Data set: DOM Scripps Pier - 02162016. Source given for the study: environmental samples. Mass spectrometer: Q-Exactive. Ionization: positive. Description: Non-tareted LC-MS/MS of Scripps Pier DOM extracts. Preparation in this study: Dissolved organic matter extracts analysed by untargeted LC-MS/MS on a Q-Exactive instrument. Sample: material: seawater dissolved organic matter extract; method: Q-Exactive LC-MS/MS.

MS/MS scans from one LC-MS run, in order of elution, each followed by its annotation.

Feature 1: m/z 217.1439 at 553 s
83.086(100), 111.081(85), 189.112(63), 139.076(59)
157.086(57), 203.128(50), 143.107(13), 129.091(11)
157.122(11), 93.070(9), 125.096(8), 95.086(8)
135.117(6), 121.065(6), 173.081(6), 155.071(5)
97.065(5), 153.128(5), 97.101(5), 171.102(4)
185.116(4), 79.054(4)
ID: Ion formula C11H21O4+; adduct and structure open.
Peak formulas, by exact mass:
- 203.128 C10H19O4+ (CH2 lost)
- 189.112 C9H17O4+ (C2H4 lost)
- 173.081 C8H13O4+ (C3H8 lost)
- 171.102 C9H15O3+ (C2H6O lost)
- 157.122 C9H17O2+ (C2H4O2 lost)
- 157.086 C8H13O3+ (C3H8O lost)
- 155.071 C8H11O3+ (C3H10O lost)
- 153.128 C10H17O+ (CH2O2 + H2O lost)
- 143.107 C8H15O2+ (C3H6O2 lost)
- 139.076 C8H11O2+ (C3H10O2 lost)
- 135.117 C10H15+ (CH6O4 lost)
- 129.091 C7H13O2+ (C4H8O2 lost)
- 125.096 C8H13O+ (C3H8O3 lost)
- 121.065 C8H9O+ (C3H12O3 lost)
- 111.081 C7H11O+
- 97.101 C7H13+
- 97.065 C6H9O+
- 95.086 C7H11+
- 93.070 C7H9+
- 83.086 C6H11+
- 79.054 C6H7+

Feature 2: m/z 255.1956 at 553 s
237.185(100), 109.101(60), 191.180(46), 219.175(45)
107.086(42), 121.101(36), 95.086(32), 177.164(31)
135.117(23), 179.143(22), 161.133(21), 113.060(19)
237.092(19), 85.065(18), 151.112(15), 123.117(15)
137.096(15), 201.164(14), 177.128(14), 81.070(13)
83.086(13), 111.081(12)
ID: Ion formula C15H27O3+; adduct and structure open.
Peak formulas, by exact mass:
- 237.185 C15H25O2+ (H2O lost)
- 219.175 C15H23O+ (2 H2O lost)
- 201.164 C15H21+ (3 H2O lost)
- 191.180 C14H23+ (CH2O2 + H2O lost)
- 179.143 C12H19O+ (C3H8O2 lost)
- 177.164 C13H21+ (C2H6O3 lost)
- 177.128 C12H17O+ (C3H10O2 lost)
- 161.133 C12H17+ (C3H10O3 lost)
- 151.112 C10H15O+
- 137.096 C9H13O+
- 135.117 C10H15+
- 123.117 C9H15+
- 121.101 C9H13+
- 113.060 C6H9O2+
- 111.081 C7H11O+
- 109.101 C8H13+
- 107.086 C8H11+
- 95.086 C7H11+
- 85.065 C5H9O+
- 83.086 C6H11+
- 81.070 C6H9+

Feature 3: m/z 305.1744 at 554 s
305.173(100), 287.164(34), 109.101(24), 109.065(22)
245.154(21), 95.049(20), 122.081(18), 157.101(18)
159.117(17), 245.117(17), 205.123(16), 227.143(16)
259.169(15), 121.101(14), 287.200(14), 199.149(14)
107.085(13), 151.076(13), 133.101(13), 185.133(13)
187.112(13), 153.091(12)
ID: Unassigned.

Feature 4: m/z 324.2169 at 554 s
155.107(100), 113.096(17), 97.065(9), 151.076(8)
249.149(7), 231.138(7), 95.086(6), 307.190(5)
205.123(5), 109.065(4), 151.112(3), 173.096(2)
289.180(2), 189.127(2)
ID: Ion formula C18H30NO4+; adduct and structure open.
Peak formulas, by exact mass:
- 307.190 C18H27O4+ (NH3 lost)
- 249.149 C15H21O3+ (C3H9NO lost)
- 231.138 C15H19O2+ (C3H11NO2 lost)
- 205.123 C13H17O2+
- 155.107 C9H15O2+
- 151.076 C9H11O2+
- 113.096 C7H13O+
- 109.065 C7H9O+
- 97.065 C6H9O+
- 95.086 C7H11+

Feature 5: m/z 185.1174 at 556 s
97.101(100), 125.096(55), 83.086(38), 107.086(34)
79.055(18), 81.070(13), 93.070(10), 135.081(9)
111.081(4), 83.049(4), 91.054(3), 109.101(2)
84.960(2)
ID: Ion formula C10H17O3+; adduct and structure open.
Peak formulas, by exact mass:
- 135.081 C9H11O+ (CH6O2 lost)
- 125.096 C8H13O+ (C2H4O2 lost)
- 111.081 C7H11O+ (C3H6O2 lost)
- 107.086 C8H11+ (C2H6O3 lost)
- 97.101 C7H13+ (C3H4O3 lost)
- 93.070 C7H9+ (C3H8O3 lost)
- 83.086 C6H11+
- 81.070 C6H9+
- 79.055 C6H7+

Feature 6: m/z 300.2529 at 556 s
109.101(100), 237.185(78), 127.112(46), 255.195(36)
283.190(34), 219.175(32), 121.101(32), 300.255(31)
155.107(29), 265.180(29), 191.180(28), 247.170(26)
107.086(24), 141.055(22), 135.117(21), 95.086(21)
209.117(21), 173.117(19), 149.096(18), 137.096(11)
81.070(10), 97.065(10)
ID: Ion formula C17H34NO3+; adduct and structure open.
Peak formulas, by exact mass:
- 300.255 precursor
- 237.185 C15H25O2+ (C2H9NO lost)
- 219.175 C15H23O+ (C2H11NO2 lost)
- 191.180 C14H23+
- 173.117 C9H17O3+
- 155.107 C9H15O2+
- 149.096 C10H13O+
- 141.055 C7H9O3+
- 137.096 C9H13O+
- 135.117 C10H15+
- 127.112 C8H15O+
- 121.101 C9H13+
- 109.101 C8H13+
- 107.086 C8H11+
- 97.065 C6H9O+
- 95.086 C7H11+
- 81.070 C6H9+

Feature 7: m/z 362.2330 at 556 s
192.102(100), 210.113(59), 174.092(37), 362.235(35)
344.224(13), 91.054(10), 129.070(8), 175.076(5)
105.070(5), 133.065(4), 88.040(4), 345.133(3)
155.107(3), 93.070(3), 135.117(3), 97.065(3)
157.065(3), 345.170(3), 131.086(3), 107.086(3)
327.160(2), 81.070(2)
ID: Ion formula C21H32NO4+; adduct and structure open.
Peak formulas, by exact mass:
- 362.235 precursor
- 210.113 C11H16NO3+
- 192.102 C11H14NO2+
- 175.076 C11H11O2+
- 174.092 C11H12NO+
- 133.065 C9H9O+
- 129.070 C10H9+
- 105.070 C8H9+
- 91.054 C7H7+

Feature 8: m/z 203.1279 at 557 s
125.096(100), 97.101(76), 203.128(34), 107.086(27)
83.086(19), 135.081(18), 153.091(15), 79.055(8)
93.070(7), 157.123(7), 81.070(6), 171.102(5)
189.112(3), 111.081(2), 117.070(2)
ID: Ion formula C10H19O4+; adduct and structure open. Possibly formed in the source.
Peak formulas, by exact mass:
- 203.128 precursor
- 171.102 C9H15O3+ (CH4O lost)
- 157.123 C9H17O2+ (CH2O2 lost)
- 153.091 C9H13O2+ (CH6O2 lost)
- 135.081 C9H11O+ (CH8O3 lost)
- 125.096 C8H13O+ (C2H6O3 lost)
- 107.086 C8H11+ (C2H8O4 lost)
- 97.101 C7H13+
- 93.070 C7H9+
- 83.086 C6H11+
- 81.070 C6H9+
- 79.055 C6H7+

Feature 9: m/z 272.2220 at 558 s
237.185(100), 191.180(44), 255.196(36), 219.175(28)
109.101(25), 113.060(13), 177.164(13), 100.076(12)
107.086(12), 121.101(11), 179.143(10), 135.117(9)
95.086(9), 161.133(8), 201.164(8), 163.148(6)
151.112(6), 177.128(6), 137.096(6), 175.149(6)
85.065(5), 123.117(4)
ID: Ion formula C15H30NO3+; adduct and structure open.
Peak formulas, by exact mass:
- 255.196 C15H27O3+ (NH3 lost)
- 237.185 C15H25O2+ (H2O + NH3 lost)
- 219.175 C15H23O+ (2 H2O + NH3 lost)
- 201.164 C15H21+ (H9NO3 lost)
- 191.180 C14H23+ (CH7NO3 lost)
- 179.143 C12H19O+ (C3H11NO2 lost)
- 177.164 C13H21+ (C2H9NO3 lost)
- 177.128 C12H17O+ (C3H13NO2 lost)
- 175.149 C13H19+ (C2H11NO3 lost)
- 163.148 C12H19+
- 161.133 C12H17+
- 137.096 C9H13O+
- 135.117 C10H15+
- 121.101 C9H13+
- 113.060 C6H9O2+
- 109.101 C8H13+
- 107.086 C8H11+
- 95.086 C7H11+
- 85.065 C5H9O+

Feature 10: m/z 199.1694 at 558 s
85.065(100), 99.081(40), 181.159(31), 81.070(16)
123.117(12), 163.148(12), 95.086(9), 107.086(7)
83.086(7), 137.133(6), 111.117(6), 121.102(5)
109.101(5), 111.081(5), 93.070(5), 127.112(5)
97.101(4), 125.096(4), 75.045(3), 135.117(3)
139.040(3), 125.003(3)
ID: Ion formula C12H23O2+; adduct and structure open.
Peak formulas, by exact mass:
- 181.159 C12H21O+ (H2O lost)
- 163.148 C12H19+ (2 H2O lost)
- 137.133 C10H17+ (C2H6O2 lost)
- 127.112 C8H15O+ (C4H8O lost)
- 123.117 C9H15+ (C3H8O2 lost)
- 121.102 C9H13+ (C3H10O2 lost)
- 111.117 C8H15+ (C4H8O2 lost)
- 111.081 C7H11O+ (C5H12O lost)
- 109.101 C8H13+ (C4H10O2 lost)
- 107.086 C8H11+ (C4H12O2 lost)
- 99.081 C6H11O+
- 95.086 C7H11+
- 93.070 C7H9+
- 85.065 C5H9O+
- 83.086 C6H11+
- 81.070 C6H9+

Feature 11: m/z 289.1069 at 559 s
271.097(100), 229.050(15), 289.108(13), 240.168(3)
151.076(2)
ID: C16H17O5+ fits the precursor and fragments; [M+H]+ of C16H16O5. Structure not assigned.
Peak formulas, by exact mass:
- 289.108 precursor
- 271.097 C16H15O4+ (H2O lost)
- 229.050 C13H9O4+ (C3H8O lost)

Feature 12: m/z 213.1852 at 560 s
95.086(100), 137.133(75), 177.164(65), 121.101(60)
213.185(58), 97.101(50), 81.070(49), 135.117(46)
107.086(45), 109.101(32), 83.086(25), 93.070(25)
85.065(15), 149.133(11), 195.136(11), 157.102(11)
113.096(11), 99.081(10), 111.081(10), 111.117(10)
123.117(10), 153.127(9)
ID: Ion C13H25O2+, likely [M+H]+ of C13H24O2; structure open.
Peak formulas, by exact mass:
- 213.185 precursor
- 177.164 C13H21+ (2 H2O lost)
- 153.127 C10H17O+ (C3H8O lost)
- 149.133 C11H17+ (C2H8O2 lost)
- 137.133 C10H17+ (C3H8O2 lost)
- 135.117 C10H15+ (C3H10O2 lost)
- 123.117 C9H15+ (C4H10O2 lost)
- 113.096 C7H13O+
- 111.117 C8H15+
- 111.081 C7H11O+
- 109.101 C8H13+
- 107.086 C8H11+
- 99.081 C6H11O+
- 97.101 C7H13+
- 95.086 C7H11+
- 93.070 C7H9+
- 85.065 C5H9O+
- 83.086 C6H11+
- 81.070 C6H9+

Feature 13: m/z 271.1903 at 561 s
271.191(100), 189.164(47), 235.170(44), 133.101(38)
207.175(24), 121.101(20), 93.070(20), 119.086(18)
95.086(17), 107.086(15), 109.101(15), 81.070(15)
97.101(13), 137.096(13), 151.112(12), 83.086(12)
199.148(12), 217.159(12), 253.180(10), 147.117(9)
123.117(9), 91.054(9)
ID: Ion formula C15H27O4+; adduct and structure open. Class: Fatty Acyls.
Peak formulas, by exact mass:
- 271.191 precursor
- 253.180 C15H25O3+ (H2O lost)
- 235.170 C15H23O2+ (2 H2O lost)
- 217.159 C15H21O+ (3 H2O lost)
- 207.175 C14H23O+ (CH2O2 + H2O lost)
- 199.148 C15H19+ (H8O4 lost)
- 189.164 C14H21+ (CH6O4 lost)
- 151.112 C10H15O+
- 147.117 C11H15+
- 137.096 C9H13O+
- 133.101 C10H13+
- 123.117 C9H15+
- 121.101 C9H13+
- 119.086 C9H11+
- 109.101 C8H13+
- 107.086 C8H11+
- 97.101 C7H13+
- 95.086 C7H11+
- 93.070 C7H9+
- 91.054 C7H7+
- 83.086 C6H11+
- 81.070 C6H9+

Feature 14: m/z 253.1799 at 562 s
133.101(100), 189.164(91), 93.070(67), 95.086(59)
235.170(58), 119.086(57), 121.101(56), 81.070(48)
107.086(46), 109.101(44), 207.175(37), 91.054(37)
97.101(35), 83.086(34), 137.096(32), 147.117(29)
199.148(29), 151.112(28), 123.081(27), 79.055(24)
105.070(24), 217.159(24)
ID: Ion formula C15H25O3+; adduct and structure open.
Peak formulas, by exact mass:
- 235.170 C15H23O2+ (H2O lost)
- 217.159 C15H21O+ (2 H2O lost)
- 207.175 C14H23O+ (CH2O2 lost)
- 199.148 C15H19+ (3 H2O lost)
- 189.164 C14H21+ (CH2O2 + H2O lost)
- 151.112 C10H15O+
- 147.117 C11H15+
- 137.096 C9H13O+
- 133.101 C10H13+
- 123.081 C8H11O+
- 121.101 C9H13+
- 119.086 C9H11+
- 109.101 C8H13+
- 107.086 C8H11+
- 105.070 C8H9+
- 97.101 C7H13+
- 95.086 C7H11+
- 93.070 C7H9+
- 91.054 C7H7+
- 83.086 C6H11+
- 81.070 C6H9+
- 79.055 C6H7+

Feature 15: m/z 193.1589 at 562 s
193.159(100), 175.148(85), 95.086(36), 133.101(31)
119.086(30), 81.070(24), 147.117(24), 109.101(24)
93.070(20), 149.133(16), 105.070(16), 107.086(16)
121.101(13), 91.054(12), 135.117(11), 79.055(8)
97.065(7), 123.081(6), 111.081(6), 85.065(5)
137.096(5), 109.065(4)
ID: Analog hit: 12-Hydroxy lauric acid | O=C(O)CCCCCCCCCCCO | [M+H-2H2O]+ | delta +12.0000 | +C. That gives C13H21O+. Treat the relationship as a lead only.
Peak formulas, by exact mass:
- 193.159 precursor
- 175.148 C13H19+ (H2O lost)
- 149.133 C11H17+ (C2H4O lost)
- 147.117 C11H15+ (C2H6O lost)
- 137.096 C9H13O+ (C4H8 lost)
- 135.117 C10H15+ (C3H6O lost)
- 133.101 C10H13+ (C3H8O lost)
- 123.081 C8H11O+ (C5H10 lost)
- 121.101 C9H13+ (C4H8O lost)
- 119.086 C9H11+ (C4H10O lost)
- 111.081 C7H11O+ (C6H10 lost)
- 109.101 C8H13+ (C5H8O lost)
- 109.065 C7H9O+ (C6H12 lost)
- 107.086 C8H11+ (C5H10O lost)
- 105.070 C8H9+ (C5H12O lost)
- 97.065 C6H9O+ (C7H12 lost)
- 95.086 C7H11+ (C6H10O lost)
- 93.070 C7H9+
- 91.054 C7H7+
- 85.065 C5H9O+
- 81.070 C6H9+
- 79.055 C6H7+

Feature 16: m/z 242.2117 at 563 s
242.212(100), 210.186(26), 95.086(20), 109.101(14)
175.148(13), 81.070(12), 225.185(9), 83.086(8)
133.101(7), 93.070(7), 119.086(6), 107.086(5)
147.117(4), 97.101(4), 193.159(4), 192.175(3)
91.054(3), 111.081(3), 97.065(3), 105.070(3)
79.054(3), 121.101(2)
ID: Ion formula C14H28NO2+; adduct and structure open.
Peak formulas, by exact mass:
- 242.212 precursor
- 225.185 C14H25O2+ (NH3 lost)
- 210.186 C13H24NO+ (CH4O lost)
- 193.159 C13H21O+ (CH7NO lost)
- 192.175 C13H22N+ (CH6O2 lost)
- 175.148 C13H19+ (CH9NO2 lost)
- 147.117 C11H15+ (C3H13NO2 lost)
- 133.101 C10H13+
- 121.101 C9H13+
- 119.086 C9H11+
- 111.081 C7H11O+
- 109.101 C8H13+
- 107.086 C8H11+
- 105.070 C8H9+
- 97.101 C7H13+
- 97.065 C6H9O+
- 95.086 C7H11+
- 93.070 C7H9+
- 91.054 C7H7+
- 83.086 C6H11+
- 81.070 C6H9+
- 79.054 C6H7+

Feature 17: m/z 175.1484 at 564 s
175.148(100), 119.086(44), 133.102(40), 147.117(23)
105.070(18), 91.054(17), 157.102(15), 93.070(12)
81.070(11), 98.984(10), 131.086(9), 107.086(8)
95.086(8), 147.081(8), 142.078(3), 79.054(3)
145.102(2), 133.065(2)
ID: Ion formula C13H19+; adduct and structure open. Possibly formed in the source.
Peak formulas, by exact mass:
- 175.148 precursor
- 147.117 C11H15+ (C2H4 lost)
- 145.102 C11H13+ (C2H6 lost)
- 133.102 C10H13+ (C3H6 lost)
- 131.086 C10H11+ (C3H8 lost)
- 119.086 C9H11+ (C4H8 lost)
- 107.086 C8H11+ (C5H8 lost)
- 105.070 C8H9+ (C5H10 lost)
- 95.086 C7H11+ (C6H8 lost)
- 93.070 C7H9+ (C6H10 lost)
- 91.054 C7H7+ (C6H12 lost)
- 81.070 C6H9+ (C7H10 lost)
- 79.054 C6H7+ (C7H12 lost)

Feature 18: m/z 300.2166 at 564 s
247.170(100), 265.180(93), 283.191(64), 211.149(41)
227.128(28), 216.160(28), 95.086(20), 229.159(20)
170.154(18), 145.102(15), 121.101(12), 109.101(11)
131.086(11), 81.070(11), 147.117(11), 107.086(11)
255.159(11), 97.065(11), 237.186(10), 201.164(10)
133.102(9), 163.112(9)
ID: Ion formula C16H30NO4+; adduct and structure open.
Peak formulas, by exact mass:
- 283.191 C16H27O4+ (NH3 lost)
- 265.180 C16H25O3+ (H2O + NH3 lost)
- 255.159 C14H23O4+ (C2H7N lost)
- 247.170 C16H23O2+ (2 H2O + NH3 lost)
- 237.186 C15H25O2+ (CH5NO2 lost)
- 229.159 C16H21O+ (H9NO3 lost)
- 227.128 C12H19O4+ (C4H11N lost)
- 216.160 C11H22NO3+ (C5H8O lost)
- 211.149 C16H19+ (H11NO4 lost)
- 201.164 C15H21+ (CH9NO4 lost)
- 170.154 C10H20NO+
- 163.112 C11H15O+
- 147.117 C11H15+
- 145.102 C11H13+
- 133.102 C10H13+
- 131.086 C10H11+
- 121.101 C9H13+
- 109.101 C8H13+
- 107.086 C8H11+
- 97.065 C6H9O+
- 95.086 C7H11+
- 81.070 C6H9+

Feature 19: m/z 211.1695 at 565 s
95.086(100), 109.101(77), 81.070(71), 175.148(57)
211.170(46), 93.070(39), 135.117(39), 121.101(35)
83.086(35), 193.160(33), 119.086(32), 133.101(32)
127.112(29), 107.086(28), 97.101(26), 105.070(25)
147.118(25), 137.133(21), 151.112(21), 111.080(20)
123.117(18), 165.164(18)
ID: Ion formula C13H23O2+; adduct and structure open.
Peak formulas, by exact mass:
- 211.170 precursor
- 193.160 C13H21O+ (H2O lost)
- 175.148 C13H19+ (2 H2O lost)
- 165.164 C12H21+ (CH2O2 lost)
- 151.112 C10H15O+ (C3H8O lost)
- 147.118 C11H15+ (C2H8O2 lost)
- 137.133 C10H17+ (C3H6O2 lost)
- 135.117 C10H15+ (C3H8O2 lost)
- 133.101 C10H13+ (C3H10O2 lost)
- 127.112 C8H15O+ (C5H8O lost)
- 123.117 C9H15+ (C4H8O2 lost)
- 121.101 C9H13+ (C4H10O2 lost)
- 111.080 C7H11O+
- 109.101 C8H13+
- 107.086 C8H11+
- 105.070 C8H9+
- 97.101 C7H13+
- 95.086 C7H11+
- 93.070 C7H9+
- 83.086 C6H11+
- 81.070 C6H9+

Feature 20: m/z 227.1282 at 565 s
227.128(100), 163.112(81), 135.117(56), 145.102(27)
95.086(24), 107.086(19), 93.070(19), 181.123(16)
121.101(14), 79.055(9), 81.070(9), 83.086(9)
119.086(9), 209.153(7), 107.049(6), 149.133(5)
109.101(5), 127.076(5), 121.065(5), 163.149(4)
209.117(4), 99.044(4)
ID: Ion formula C12H19O4+; adduct and structure open.
Peak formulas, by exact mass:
- 227.128 precursor
- 209.117 C12H17O3+ (H2O lost)
- 181.123 C11H17O2+ (CH2O2 lost)
- 163.112 C11H15O+ (CH2O2 + H2O lost)
- 149.133 C11H17+ (CH2O4 lost)
- 145.102 C11H13+ (CH6O4 lost)
- 135.117 C10H15+ (C2H4O4 lost)
- 127.076 C7H11O2+
- 121.101 C9H13+
- 121.065 C8H9O+
- 119.086 C9H11+
- 109.101 C8H13+
- 107.086 C8H11+
- 107.049 C7H7O+
- 99.044 C5H7O2+
- 95.086 C7H11+
- 93.070 C7H9+
- 83.086 C6H11+
- 81.070 C6H9+
- 79.055 C6H7+

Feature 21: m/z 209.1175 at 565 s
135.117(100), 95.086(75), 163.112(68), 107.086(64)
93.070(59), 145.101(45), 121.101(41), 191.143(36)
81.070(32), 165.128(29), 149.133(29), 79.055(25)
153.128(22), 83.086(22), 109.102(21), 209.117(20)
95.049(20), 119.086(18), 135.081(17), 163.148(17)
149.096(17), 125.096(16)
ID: Ion formula C12H17O3+; adduct and structure open.
Peak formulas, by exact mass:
- 209.117 precursor
- 165.128 C11H17O+ (CO2 lost)
- 163.112 C11H15O+ (CH2O2 lost)
- 153.128 C10H17O+ (C2O2 lost)
- 149.096 C10H13O+ (C2H4O2 lost)
- 145.101 C11H13+ (CH2O2 + H2O lost)
- 135.117 C10H15+ (C2H2O3 lost)
- 135.081 C9H11O+ (C3H6O2 lost)
- 125.096 C8H13O+ (C4H4O2 lost)
- 121.101 C9H13+ (C3H4O3 lost)
- 119.086 C9H11+ (C3H6O3 lost)
- 109.102 C8H13+
- 107.086 C8H11+
- 95.086 C7H11+
- 95.049 C6H7O+
- 93.070 C7H9+
- 83.086 C6H11+
- 81.070 C6H9+
- 79.055 C6H7+

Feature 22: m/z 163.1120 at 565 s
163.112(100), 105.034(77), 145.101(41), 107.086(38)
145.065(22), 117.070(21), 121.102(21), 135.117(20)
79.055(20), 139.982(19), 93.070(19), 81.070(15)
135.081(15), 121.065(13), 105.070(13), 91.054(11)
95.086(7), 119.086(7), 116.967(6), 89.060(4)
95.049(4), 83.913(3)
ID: Ion formula C11H15O+; adduct and structure open.
Peak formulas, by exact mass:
- 163.112 precursor
- 145.101 C11H13+ (H2O lost)
- 135.117 C10H15+ (CO lost)
- 135.081 C9H11O+ (C2H4 lost)
- 121.102 C9H13+ (C2H2O lost)
- 121.065 C8H9O+ (C3H6 lost)
- 119.086 C9H11+ (C2H4O lost)
- 117.070 C9H9+ (C2H6O lost)
- 107.086 C8H11+ (C3H4O lost)
- 105.070 C8H9+ (C3H6O lost)
- 105.034 C7H5O+ (C4H10 lost)
- 95.086 C7H11+ (C4H4O lost)
- 95.049 C6H7O+ (C5H8 lost)
- 93.070 C7H9+ (C4H6O lost)
- 91.054 C7H7+ (C4H8O lost)
- 81.070 C6H9+ (C5H6O lost)
- 79.055 C6H7+ (C5H8O lost)

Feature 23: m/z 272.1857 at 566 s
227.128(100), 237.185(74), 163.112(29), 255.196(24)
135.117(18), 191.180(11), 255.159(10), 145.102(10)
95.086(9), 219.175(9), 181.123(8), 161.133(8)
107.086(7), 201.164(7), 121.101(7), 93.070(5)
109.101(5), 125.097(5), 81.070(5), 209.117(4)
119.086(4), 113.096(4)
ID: Ion C14H26NO4+, likely [M+NH4]+ of C14H22O4; structure open.
Peak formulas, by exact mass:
- 255.159 C14H23O4+ (NH3 lost)
- 227.128 C12H19O4+ (C2H7N lost)
- 209.117 C12H17O3+ (C2H9NO lost)
- 181.123 C11H17O2+ (C3H9NO2 lost)
- 163.112 C11H15O+
- 161.133 C12H17+
- 145.102 C11H13+
- 135.117 C10H15+
- 125.097 C8H13O+
- 121.101 C9H13+
- 119.086 C9H11+
- 109.101 C8H13+
- 107.086 C8H11+
- 95.086 C7H11+
- 93.070 C7H9+
- 81.070 C6H9+

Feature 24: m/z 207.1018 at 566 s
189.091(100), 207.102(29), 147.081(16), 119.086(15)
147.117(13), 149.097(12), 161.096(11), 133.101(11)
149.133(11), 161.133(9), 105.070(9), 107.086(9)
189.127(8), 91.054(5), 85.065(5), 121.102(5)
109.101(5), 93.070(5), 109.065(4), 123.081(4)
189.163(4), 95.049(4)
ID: Ion formula C12H15O3+; adduct and structure open.
Peak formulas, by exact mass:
- 207.102 precursor
- 189.091 C12H13O2+ (H2O lost)
- 161.096 C11H13O+ (CH2O2 lost)
- 149.097 C10H13O+ (C2H2O2 lost)
- 147.081 C10H11O+ (C2H4O2 lost)
- 133.101 C10H13+ (C2H2O3 lost)
- 123.081 C8H11O+ (C4H4O2 lost)
- 121.102 C9H13+ (C3H2O3 lost)
- 119.086 C9H11+ (C3H4O3 lost)
- 109.101 C8H13+ (C4H2O3 lost)
- 109.065 C7H9O+ (C5H6O2 lost)
- 107.086 C8H11+
- 105.070 C8H9+
- 95.049 C6H7O+
- 93.070 C7H9+
- 91.054 C7H7+
- 85.065 C5H9O+

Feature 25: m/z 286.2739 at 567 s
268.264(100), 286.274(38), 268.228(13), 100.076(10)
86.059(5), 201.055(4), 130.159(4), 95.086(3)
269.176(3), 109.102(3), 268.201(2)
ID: Ion C17H36NO2+, likely [M+H]+ of C17H35NO2; structure open.
Peak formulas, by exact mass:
- 286.274 precursor
- 268.264 C17H34NO+ (H2O lost)
- 100.076 C5H10NO+
- 86.059 C4H8NO+
